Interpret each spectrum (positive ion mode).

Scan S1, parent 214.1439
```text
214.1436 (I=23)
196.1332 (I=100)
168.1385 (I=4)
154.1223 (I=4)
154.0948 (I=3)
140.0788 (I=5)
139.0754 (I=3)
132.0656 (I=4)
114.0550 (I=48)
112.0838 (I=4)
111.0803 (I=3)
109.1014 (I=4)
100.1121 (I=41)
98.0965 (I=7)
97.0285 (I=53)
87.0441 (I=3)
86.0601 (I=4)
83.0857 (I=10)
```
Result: Ion C11H20NO3+, likely [M+H]+ of C11H19NO3; structure open. tR 293 s.
Fragment ions: 83.0857 = C6H11+ | 97.0285 = C5H5O2+ | 98.0965 = C6H12N+ | 100.1121 = C6H14N+ | 114.0550 = C5H8NO2+ | 168.1385 = C10H18NO+ | 196.1332 = C11H18NO2+ | 214.1436 = precursor

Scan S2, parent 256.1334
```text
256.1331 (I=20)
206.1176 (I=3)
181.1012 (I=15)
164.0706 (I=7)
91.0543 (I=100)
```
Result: Ion formula C16H18NO2+; adduct and structure open. Likely class: Carboxylic acids and derivatives. tR 290 s.
Fragment ions: 91.0543 = C7H7+ | 164.0706 = C9H10NO2+ | 181.1012 = C14H13+ | 256.1331 = precursor

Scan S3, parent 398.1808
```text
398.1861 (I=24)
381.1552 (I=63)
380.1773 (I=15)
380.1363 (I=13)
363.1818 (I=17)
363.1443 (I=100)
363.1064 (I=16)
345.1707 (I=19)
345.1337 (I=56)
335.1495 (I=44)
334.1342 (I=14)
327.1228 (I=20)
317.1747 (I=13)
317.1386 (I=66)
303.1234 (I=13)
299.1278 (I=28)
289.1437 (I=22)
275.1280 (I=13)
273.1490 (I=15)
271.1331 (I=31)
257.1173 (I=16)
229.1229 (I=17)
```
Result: Ion C19H28NO8+, likely [M+NH4]+ of C19H24O8; structure open. tR 292 s.
Fragment ions: 229.1229 = C15H17O2+ | 257.1173 = C16H17O3+ | 271.1331 = C17H19O3+ | 273.1490 = C17H21O3+ | 275.1280 = C16H19O4+ | 289.1437 = C17H21O4+ | 299.1278 = C18H19O4+ | 303.1234 = C17H19O5+ | 317.1386 = C18H21O5+ | 327.1228 = C19H19O5+ | 335.1495 = C18H23O6+ | 345.1337 = C19H21O6+ | 363.1443 = C19H23O7+ | 381.1552 = C19H25O8+

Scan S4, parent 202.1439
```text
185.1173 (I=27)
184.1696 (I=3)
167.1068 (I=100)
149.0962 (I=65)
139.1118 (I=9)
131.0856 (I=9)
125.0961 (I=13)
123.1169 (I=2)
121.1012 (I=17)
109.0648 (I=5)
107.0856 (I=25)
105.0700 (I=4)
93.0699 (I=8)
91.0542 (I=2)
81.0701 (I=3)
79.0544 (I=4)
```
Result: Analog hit: gamma-Octanolactone | CCCCC1CCC(=O)O1 | [M+NH4]+ | delta +42.0106 | +C2H2O. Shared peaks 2, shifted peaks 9. So [M+NH4]+ of C10H16O3. The formula is firmer than the structure. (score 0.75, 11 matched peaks). tR 297 s.
Fragment ions: 79.0544 = C6H7+ | 81.0701 = C6H9+ | 107.0856 = C8H11+ | 109.0648 = C7H9O+ | 125.0961 = C8H13O+ | 139.1118 = C9H15O+ | 149.0962 = C10H13O+ | 167.1068 = C10H15O2+ | 185.1173 = C10H17O3+

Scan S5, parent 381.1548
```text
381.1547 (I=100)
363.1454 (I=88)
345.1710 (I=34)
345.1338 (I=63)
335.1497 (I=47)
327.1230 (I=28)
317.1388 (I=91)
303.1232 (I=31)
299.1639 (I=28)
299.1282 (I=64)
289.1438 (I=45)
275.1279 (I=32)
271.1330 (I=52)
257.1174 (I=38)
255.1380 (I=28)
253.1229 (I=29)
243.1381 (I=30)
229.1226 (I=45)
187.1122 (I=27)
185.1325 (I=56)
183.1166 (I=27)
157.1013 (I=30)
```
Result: Ion formula C19H25O8+; adduct and structure open. Co-elutes with S3, which gives this ion as a fragment: possibly formed in the source. tR 296 s.
Fragment ions: 157.1013 = C12H13+ | 183.1166 = C14H15+ | 185.1325 = C14H17+ | 187.1122 = C13H15O+ | 229.1226 = C15H17O2+ | 243.1381 = C16H19O2+ | 253.1229 = C17H17O2+ | 255.1380 = C17H19O2+ | 257.1174 = C16H17O3+ | 271.1330 = C17H19O3+ | 275.1279 = C16H19O4+ | 289.1438 = C17H21O4+ | 299.1282 = C18H19O4+ | 303.1232 = C17H19O5+ | 317.1388 = C18H21O5+ | 327.1230 = C19H19O5+ | 335.1497 = C18H23O6+ | 345.1338 = C19H21O6+ | 381.1547 = precursor

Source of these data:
Source given for the study: environmental samples
MS platform: Q Exactive
Preparation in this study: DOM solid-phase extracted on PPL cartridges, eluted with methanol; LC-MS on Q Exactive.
Sample: setting: water depth 900 m; material: seawater dissolved organic matter (PPL extract); extract: PPL solid-phase extraction, methanol
Dataset: DOM - Patagonia Fjord
